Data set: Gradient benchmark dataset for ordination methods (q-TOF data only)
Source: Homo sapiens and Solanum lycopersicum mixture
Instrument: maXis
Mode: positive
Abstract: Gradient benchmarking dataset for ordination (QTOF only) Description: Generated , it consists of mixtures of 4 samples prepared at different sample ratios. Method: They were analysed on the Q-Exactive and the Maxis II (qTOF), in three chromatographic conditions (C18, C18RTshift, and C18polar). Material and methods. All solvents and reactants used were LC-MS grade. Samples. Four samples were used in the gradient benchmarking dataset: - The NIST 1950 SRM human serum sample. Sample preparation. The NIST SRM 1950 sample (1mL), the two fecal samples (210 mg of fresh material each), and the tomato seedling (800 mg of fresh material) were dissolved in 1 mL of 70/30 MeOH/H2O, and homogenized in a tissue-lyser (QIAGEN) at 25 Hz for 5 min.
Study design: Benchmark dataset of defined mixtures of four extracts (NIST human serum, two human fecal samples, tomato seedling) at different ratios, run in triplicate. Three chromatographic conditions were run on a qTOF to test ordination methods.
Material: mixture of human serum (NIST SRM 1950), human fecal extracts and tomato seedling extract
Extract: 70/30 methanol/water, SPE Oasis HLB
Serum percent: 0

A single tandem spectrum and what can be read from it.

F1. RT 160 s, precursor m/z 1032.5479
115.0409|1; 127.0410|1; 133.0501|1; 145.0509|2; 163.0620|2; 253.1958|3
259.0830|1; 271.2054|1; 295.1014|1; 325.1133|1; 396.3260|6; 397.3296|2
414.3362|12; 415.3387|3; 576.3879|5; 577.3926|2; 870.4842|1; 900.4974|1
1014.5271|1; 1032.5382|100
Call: Ion formula C50H82NO21+; adduct and structure open. Confidence 1.00.
Peak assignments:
133.0501 C5H9O4+
145.0509 C6H9O4+
163.0620 C6H11O5+
253.1958 C19H25+
259.0830 C11H15O7+
1032.5382 C50H82NO21+ (precursor)
